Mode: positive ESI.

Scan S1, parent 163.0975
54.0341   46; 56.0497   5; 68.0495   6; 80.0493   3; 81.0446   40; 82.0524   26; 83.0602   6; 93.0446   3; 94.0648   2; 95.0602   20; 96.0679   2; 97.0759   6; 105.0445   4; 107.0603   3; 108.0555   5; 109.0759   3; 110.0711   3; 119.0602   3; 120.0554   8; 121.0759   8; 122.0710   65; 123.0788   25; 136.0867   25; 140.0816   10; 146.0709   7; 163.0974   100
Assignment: Composition C8H11N4+; not identified further. Eluted at 4.1 min.
Peak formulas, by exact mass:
  163.0974: C8H11N4+ (precursor)
  146.0709: C8H8N3+ (loss of NH3)
  136.0867: C7H10N3+ (loss of HCN)
  123.0788: C6H9N3+•
  122.0710: C6H8N3+ (loss of C2H3N)
  121.0759: C7H9N2+ (loss of CH2N2)
  120.0554: C6H6N3+ (loss of C2H5N)
  119.0602: C7H7N2+ (loss of CH4N2)
  110.0711: C5H8N3+ (loss of C3H3N)
  109.0759: C6H9N2+ (loss of C2H2N2)
  108.0555: C5H6N3+ (loss of C3H5N)
  107.0603: C6H7N2+ (loss of C2H4N2)
  105.0445: C6H5N2+ (loss of C2H6N2)
  97.0759: C5H9N2+ (loss of C3H2N2)
  95.0602: C5H7N2+ (loss of C3H4N2)
  93.0446: C5H5N2+ (loss of C3H6N2)
  83.0602: C4H7N2+ (loss of C4H4N2)
  81.0446: C4H5N2+ (loss of C4H6N2)
  80.0493: C5H6N+ (loss of C3H5N3)
  68.0495: C4H6N+ (loss of C4H5N3)
  56.0497: C3H6N+
  54.0341: C3H4N+

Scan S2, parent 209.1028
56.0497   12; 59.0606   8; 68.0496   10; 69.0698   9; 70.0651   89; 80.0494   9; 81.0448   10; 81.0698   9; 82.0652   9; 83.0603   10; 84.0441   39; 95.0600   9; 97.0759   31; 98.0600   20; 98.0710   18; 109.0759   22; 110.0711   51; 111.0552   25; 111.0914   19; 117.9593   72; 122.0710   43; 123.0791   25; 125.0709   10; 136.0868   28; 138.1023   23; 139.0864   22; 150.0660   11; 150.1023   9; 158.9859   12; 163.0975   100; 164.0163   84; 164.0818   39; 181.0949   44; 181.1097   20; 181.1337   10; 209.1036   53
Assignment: Composition C9H13N4O2+; not identified further. Eluted at 4.1 min.
Peak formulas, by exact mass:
  209.1036: C9H13N4O2+ (precursor)
  164.0818: C8H10N3O+ (loss of CH3NO)
  163.0975: C8H11N4+ (loss of CH2O2)
  150.1023: C8H12N3+ (loss of CHNO2)
  150.0660: C7H8N3O+ (loss of C2H5NO)
  139.0864: C7H11N2O+ (loss of C2H2N2O)
  138.1023: C7H12N3+ (loss of C2HNO2)
  136.0868: C7H10N3+ (loss of C2H3NO2)
  125.0709: C6H9N2O+ (loss of C3H4N2O)
  123.0791: C6H9N3+•
  122.0710: C6H8N3+ (loss of C3H5NO2)
  111.0914: C6H11N2+ (loss of C3H2N2O2)
  111.0552: C5H7N2O+ (loss of C4H6N2O)
  110.0711: C5H8N3+ (loss of C4H5NO2)
  109.0759: C6H9N2+
  98.0710: C4H8N3+
  98.0600: C5H8NO+
  97.0759: C5H9N2+
  95.0600: C5H7N2+
  84.0441: C4H6NO+
  83.0603: C4H7N2+
  82.0652: C5H8N+
  81.0698: C6H9+
  81.0448: C4H5N2+
  80.0494: C5H6N+
  70.0651: C4H8N+
  69.0698: C5H9+
  68.0496: C4H6N+
  59.0606: C2H7N2+
  56.0497: C3H6N+
Chance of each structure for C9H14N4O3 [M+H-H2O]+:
  Carnosine, NCCC(=O)NC(Cc1cnc[nH]1)C(=O)O 0.22
  something else 0.78

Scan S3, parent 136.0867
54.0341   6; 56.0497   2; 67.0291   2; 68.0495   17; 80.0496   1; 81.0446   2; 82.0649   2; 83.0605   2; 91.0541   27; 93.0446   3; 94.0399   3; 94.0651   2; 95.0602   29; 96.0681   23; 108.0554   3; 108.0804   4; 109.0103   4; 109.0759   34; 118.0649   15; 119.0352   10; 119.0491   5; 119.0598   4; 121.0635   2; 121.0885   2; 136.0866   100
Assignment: Composition C7H10N3+; not identified further. Eluted at 4.1 min.
Peak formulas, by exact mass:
  136.0866: C7H10N3+ (precursor)
  119.0598: C7H7N2+ (loss of NH3)
  109.0759: C6H9N2+ (loss of HCN)
  108.0554: C5H6N3+ (loss of C2H4)
  95.0602: C5H7N2+ (loss of C2H3N)
  94.0651: C6H8N+ (loss of CH2N2)
  94.0399: C4H4N3+ (loss of C3H6)
  93.0446: C5H5N2+ (loss of C2H5N)
  83.0605: C4H7N2+ (loss of C3H3N)
  82.0649: C5H8N+ (loss of C2H2N2)
  81.0446: C4H5N2+ (loss of C3H5N)
  68.0495: C4H6N+ (loss of C3H4N2)
  67.0291: C3H3N2+ (loss of C4H7N)
  56.0497: C3H6N+ (loss of C4H4N2)
  54.0341: C3H4N+ (loss of C4H6N2)

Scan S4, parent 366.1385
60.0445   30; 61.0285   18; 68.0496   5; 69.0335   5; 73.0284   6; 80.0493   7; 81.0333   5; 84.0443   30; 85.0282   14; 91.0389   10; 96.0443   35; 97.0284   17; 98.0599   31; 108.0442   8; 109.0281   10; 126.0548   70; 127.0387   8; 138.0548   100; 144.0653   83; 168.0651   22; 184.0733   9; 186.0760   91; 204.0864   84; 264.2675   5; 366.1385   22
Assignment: Composition C14H24NO10+; not identified further. Eluted at 4.1 min.
Peak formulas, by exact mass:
  366.1385: C14H24NO10+ (precursor)
  204.0864: C8H14NO5+
  186.0760: C8H12NO4+
  168.0651: C8H10NO3+
  144.0653: C6H10NO3+
  138.0548: C7H8NO2+
  127.0387: C6H7O3+
  126.0548: C6H8NO2+
  109.0281: C6H5O2+
  108.0442: C6H6NO+
  98.0599: C5H8NO+
  97.0284: C5H5O2+
  96.0443: C5H6NO+
  91.0389: C3H7O3+
  85.0282: C4H5O2+
  84.0443: C4H6NO+
  81.0333: C5H5O+
  80.0493: C5H6N+
  73.0284: C3H5O2+
  69.0335: C4H5O+
  68.0496: C4H6N+
  61.0285: C2H5O2+
  60.0445: C2H6NO+

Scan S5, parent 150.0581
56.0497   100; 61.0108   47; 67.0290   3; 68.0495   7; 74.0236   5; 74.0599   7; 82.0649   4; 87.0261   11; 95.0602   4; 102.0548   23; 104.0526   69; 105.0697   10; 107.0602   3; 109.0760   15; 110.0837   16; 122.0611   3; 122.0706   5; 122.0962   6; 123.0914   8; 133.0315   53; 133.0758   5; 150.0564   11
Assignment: [M+H]+ of Methionine (C5H11NO2S); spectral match. O=C(O)C(N)CCSC. Eluted at 4.1 min.
Peak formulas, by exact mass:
  150.0564: C5H12NO2S+ (precursor)
  133.0315: C5H9O2S+ (loss of NH3)
  104.0526: C4H10NS+ (loss of CH2O2)
  102.0548: C4H8NO2+ (loss of CH4S)
  87.0261: C4H7S+ (loss of CH5NO2)
  74.0599: C3H8NO+ (loss of C2H4OS)
  74.0236: C2H4NO2+ (loss of C3H8S)
  61.0108: C2H5S+ (loss of C3H7NO2)
  56.0497: C3H6N+ (loss of C2H6O2S)

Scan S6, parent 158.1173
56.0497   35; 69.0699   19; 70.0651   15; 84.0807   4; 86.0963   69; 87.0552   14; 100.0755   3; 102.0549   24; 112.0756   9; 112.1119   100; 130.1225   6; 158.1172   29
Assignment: Likely formula C8H15NO2 ([M+H]+, ion C8H16NO2+). Eluted at 4.0 min.
Peak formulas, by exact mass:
  158.1172: C8H16NO2+ (precursor)
  130.1225: C7H16NO+ (loss of CO)
  112.1119: C7H14N+ (loss of CH2O2)
  112.0756: C6H10NO+ (loss of C2H6O)
  102.0549: C4H8NO2+ (loss of C4H8)
  86.0963: C5H12N+ (loss of C3H4O2)
  84.0807: C5H10N+ (loss of C3H6O2)
  70.0651: C4H8N+ (loss of C4H8O2)
  69.0699: C5H9+ (loss of C3H7NO2)
  56.0497: C3H6N+
Chance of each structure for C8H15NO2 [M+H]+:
  2-(ethenylamino)-4-methylpentanoic acid, C=CNC(CC(C)C)C(=O)O 0.13
  2-methyl-4-(2-methylpropyl)-1,3-oxazolidin-5-one, CC(C)CC1NC(C)OC1=O 0.04
  something else 0.83

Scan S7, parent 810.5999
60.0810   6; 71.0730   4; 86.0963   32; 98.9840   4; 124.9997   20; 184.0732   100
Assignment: Lipid: PC 38:4 (C46H84NO8P, [M+H]+). Sum composition; the individual chains are not resolved. Eluted at 4.1 min.
Peak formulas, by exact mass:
  184.0732: C5H15NO4P+
  124.9997: C2H6O4P+
  98.9840: H4O4P+
  86.0963: C5H12N+
  60.0810: C3H10N+

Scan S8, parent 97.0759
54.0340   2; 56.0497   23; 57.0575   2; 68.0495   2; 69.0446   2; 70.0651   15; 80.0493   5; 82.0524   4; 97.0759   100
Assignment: Composition C5H9N2+; not identified further. Eluted at 4.0 min.
Peak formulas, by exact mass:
  97.0759: C5H9N2+ (precursor)
  80.0493: C5H6N+ (loss of NH3)
  70.0651: C4H8N+ (loss of HCN)
  69.0446: C3H5N2+ (loss of C2H4)
  68.0495: C4H6N+ (loss of CH3N)
  56.0497: C3H6N+ (loss of C2H3N)
  54.0340: C3H4N+ (loss of C2H5N)

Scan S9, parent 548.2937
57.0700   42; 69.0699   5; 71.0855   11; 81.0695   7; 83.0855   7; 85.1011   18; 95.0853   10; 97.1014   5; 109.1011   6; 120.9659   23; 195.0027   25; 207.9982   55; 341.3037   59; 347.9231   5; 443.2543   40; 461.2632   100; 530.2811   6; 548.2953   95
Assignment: Lipid LPS 18:0 (C24H48NO9P, [M+Na]+); chains and positions are not fixed. Eluted at 4.1 min.
Peak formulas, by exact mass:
  548.2953: C24H48NNaO9P+ (precursor)
  461.2632: C21H43NaO7P+ (loss of C3H5NO2)
  341.3037: C21H41O3+
  207.9982: C3H8NNaO6P+
  195.0027: C3H9NaO6P+
  109.1011: C8H13+
  97.1014: C7H13+
  95.0853: C7H11+
  85.1011: C6H13+
  83.0855: C6H11+
  81.0695: C6H9+
  71.0855: C5H11+
  69.0699: C5H9+
  57.0700: C4H9+

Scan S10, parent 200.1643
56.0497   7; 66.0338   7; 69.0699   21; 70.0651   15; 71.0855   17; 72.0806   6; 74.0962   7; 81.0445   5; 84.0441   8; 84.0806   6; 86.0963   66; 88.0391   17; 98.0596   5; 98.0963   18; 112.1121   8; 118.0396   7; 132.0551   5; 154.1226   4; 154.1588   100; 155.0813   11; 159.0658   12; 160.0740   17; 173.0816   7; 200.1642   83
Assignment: Composition C11H22NO2+; not identified further. Eluted at 4.1 min.
Peak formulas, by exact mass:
  200.1642: C11H22NO2+ (precursor)
  154.1588: C10H20N+ (loss of CH2O2)
  154.1226: C9H16NO+ (loss of C2H6O)
  112.1121: C7H14N+ (loss of C4H8O2)
  98.0963: C6H12N+
  98.0596: C5H8NO+
  88.0391: C3H6NO2+
  86.0963: C5H12N+
  84.0806: C5H10N+
  84.0441: C4H6NO+
  74.0962: C4H12N+
  72.0806: C4H10N+
  71.0855: C5H11+
  70.0651: C4H8N+
  69.0699: C5H9+
  66.0338: C4H4N+
  56.0497: C3H6N+

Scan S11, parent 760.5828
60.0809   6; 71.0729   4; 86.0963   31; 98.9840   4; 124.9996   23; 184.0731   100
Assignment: phosphatidylcholine; PC 34:1; C42H82NO8P; [M+H]+. Eluted at 4.1 min.
Peak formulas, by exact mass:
  184.0731: C5H15NO4P+
  124.9996: C2H6O4P+
  86.0963: C5H12N+
  60.0809: C3H10N+

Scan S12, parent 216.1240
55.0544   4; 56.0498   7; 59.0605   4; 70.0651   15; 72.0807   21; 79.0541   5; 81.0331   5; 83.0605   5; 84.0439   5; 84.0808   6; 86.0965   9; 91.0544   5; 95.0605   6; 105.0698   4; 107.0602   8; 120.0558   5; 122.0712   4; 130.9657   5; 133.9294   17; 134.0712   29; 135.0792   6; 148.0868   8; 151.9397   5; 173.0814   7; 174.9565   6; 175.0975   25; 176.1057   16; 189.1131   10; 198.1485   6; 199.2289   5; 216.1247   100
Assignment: Composition C11H14N5+; not identified further. Eluted at 4.0 min.
Peak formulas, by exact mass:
  216.1247: C11H14N5+ (precursor)
  189.1131: C10H13N4+ (loss of HCN)
  176.1057: C9H12N4+•
  175.0975: C9H11N4+ (loss of C2H3N)
  173.0814: C9H9N4+ (loss of C2H5N)
  148.0868: C8H10N3+ (loss of C3H4N2)
  135.0792: C7H9N3+•
  134.0712: C7H8N3+ (loss of C4H6N2)
  122.0712: C6H8N3+ (loss of C5H6N2)
  120.0558: C6H6N3+ (loss of C5H8N2)
  107.0602: C6H7N2+
  105.0698: C8H9+
  95.0605: C5H7N2+
  91.0544: C7H7+
  84.0808: C5H10N+
  83.0605: C4H7N2+
  79.0541: C6H7+
  72.0807: C4H10N+
  70.0651: C4H8N+
  59.0605: C2H7N2+
  56.0498: C3H6N+
  55.0544: C4H7+

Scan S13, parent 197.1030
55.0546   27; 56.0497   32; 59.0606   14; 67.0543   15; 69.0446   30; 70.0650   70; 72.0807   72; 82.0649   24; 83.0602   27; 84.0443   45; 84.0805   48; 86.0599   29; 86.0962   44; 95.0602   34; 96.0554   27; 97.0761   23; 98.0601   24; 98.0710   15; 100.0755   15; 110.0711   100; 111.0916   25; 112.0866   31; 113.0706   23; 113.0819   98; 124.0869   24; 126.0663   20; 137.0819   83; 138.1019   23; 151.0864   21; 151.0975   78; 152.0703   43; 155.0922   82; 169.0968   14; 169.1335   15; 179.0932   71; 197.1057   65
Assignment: No confident match or formula. Eluted at 4.1 min.

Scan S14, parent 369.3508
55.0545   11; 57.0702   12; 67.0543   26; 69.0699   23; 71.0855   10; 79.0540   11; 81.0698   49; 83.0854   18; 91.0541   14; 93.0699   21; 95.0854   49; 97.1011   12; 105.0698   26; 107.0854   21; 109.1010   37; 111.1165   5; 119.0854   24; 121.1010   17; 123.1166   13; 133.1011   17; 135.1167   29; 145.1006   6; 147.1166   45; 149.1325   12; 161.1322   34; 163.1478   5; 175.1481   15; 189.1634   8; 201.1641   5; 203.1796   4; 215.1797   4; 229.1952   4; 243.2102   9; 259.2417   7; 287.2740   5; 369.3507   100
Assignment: Composition C27H45+; not identified further. Eluted at 4.0 min.
Peak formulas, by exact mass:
  369.3507: C27H45+ (precursor)
  287.2740: C21H35+ (loss of C6H10)
  259.2417: C19H31+
  243.2102: C18H27+
  229.1952: C17H25+
  215.1797: C16H23+
  203.1796: C15H23+
  201.1641: C15H21+
  189.1634: C14H21+
  175.1481: C13H19+
  163.1478: C12H19+
  161.1322: C12H17+
  149.1325: C11H17+
  147.1166: C11H15+
  145.1006: C11H13+
  135.1167: C10H15+
  133.1011: C10H13+
  123.1166: C9H15+
  121.1010: C9H13+
  119.0854: C9H11+
  111.1165: C8H15+
  109.1010: C8H13+
  107.0854: C8H11+
  105.0698: C8H9+
  97.1011: C7H13+
  95.0854: C7H11+
  93.0699: C7H9+
  91.0541: C7H7+
  83.0854: C6H11+
  81.0698: C6H9+
  79.0540: C6H7+
  71.0855: C5H11+
  69.0699: C5H9+
  67.0543: C5H7+
  57.0702: C4H9+
  55.0545: C4H7+

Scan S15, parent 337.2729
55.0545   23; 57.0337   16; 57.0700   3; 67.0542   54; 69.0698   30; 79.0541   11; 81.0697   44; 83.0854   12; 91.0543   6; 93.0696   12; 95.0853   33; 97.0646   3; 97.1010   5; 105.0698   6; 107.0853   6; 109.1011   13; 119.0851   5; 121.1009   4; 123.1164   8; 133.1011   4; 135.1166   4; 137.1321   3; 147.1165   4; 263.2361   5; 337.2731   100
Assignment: Composition C21H37O3+; not identified further. Eluted at 4.1 min.
Peak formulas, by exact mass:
  337.2731: C21H37O3+ (precursor)
  263.2361: C18H31O+ (loss of C3H6O2)
  147.1165: C11H15+
  137.1321: C10H17+
  135.1166: C10H15+
  133.1011: C10H13+
  123.1164: C9H15+
  121.1009: C9H13+
  119.0851: C9H11+
  109.1011: C8H13+
  107.0853: C8H11+
  105.0698: C8H9+
  97.1010: C7H13+
  97.0646: C6H9O+
  95.0853: C7H11+
  93.0696: C7H9+
  91.0543: C7H7+
  83.0854: C6H11+
  81.0697: C6H9+
  79.0541: C6H7+
  69.0698: C5H9+
  67.0542: C5H7+
  57.0700: C4H9+
  57.0337: C3H5O+
  55.0545: C4H7+

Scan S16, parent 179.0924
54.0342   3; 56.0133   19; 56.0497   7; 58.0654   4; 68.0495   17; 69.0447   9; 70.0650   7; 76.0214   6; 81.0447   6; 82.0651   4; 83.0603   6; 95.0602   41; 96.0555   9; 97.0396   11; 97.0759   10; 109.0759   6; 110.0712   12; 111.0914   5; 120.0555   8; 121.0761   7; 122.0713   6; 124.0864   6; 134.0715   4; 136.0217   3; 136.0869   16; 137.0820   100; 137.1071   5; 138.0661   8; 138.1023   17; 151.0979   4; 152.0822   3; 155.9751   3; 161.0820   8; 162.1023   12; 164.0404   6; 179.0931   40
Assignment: Composition C8H11N4O+; not identified further. Eluted at 4.1 min.
Peak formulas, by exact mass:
  179.0931: C8H11N4O+ (precursor)
  161.0820: C8H9N4+ (loss of H2O)
  138.0661: C6H8N3O+ (loss of C2H3N)
  137.0820: C6H9N4+ (loss of C2H2O)
  136.0869: C7H10N3+ (loss of HNCO)
  134.0715: C7H8N3+ (loss of CH3NO)
  124.0864: C6H10N3+ (loss of C2HNO)
  122.0713: C6H8N3+ (loss of C2H3NO)
  121.0761: C7H9N2+ (loss of CH2N2O)
  120.0555: C6H6N3+ (loss of C2H5NO)
  111.0914: C6H11N2+ (loss of C2N2O)
  110.0712: C5H8N3+ (loss of C3H3NO)
  109.0759: C6H9N2+ (loss of C2H2N2O)
  97.0759: C5H9N2+ (loss of C3H2N2O)
  97.0396: C4H5N2O+ (loss of C4H6N2)
  96.0555: C4H6N3+ (loss of C4H5NO)
  95.0602: C5H7N2+ (loss of C3H4N2O)
  83.0603: C4H7N2+ (loss of C4H4N2O)
  82.0651: C5H8N+ (loss of C3H3N3O)
  81.0447: C4H5N2+ (loss of C4H6N2O)
  70.0650: C4H8N+
  69.0447: C3H5N2+
  68.0495: C4H6N+
  58.0654: C3H8N+
  56.0497: C3H6N+
  56.0133: C2H2NO+

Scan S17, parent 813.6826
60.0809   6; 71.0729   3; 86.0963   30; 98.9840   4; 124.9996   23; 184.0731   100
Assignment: sphingomyelin; SM 42:2;O2; C47H93N2O6P; [M+H]+. Only the total of carbons and double bonds is known. Eluted at 4.1 min.
Peak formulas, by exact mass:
  184.0731: C5H15NO4P+
  124.9996: C2H6O4P+
  86.0963: C5H12N+
  60.0809: C3H10N+

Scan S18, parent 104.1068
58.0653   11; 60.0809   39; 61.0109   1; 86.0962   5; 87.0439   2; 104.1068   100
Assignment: Composition C5H14NO+; not identified further. May be an in-source fragment. Eluted at 4.1 min.
Peak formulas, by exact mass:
  104.1068: C5H14NO+ (precursor)
  86.0962: C5H12N+ (loss of H2O)
  60.0809: C3H10N+ (loss of C2H4O)
  58.0653: C3H8N+ (loss of C2H6O)

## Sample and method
Mass spectrometer: Q Exactive
Sample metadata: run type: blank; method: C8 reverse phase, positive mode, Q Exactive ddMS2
Project: Mice GIMap Small-Intestine Positive
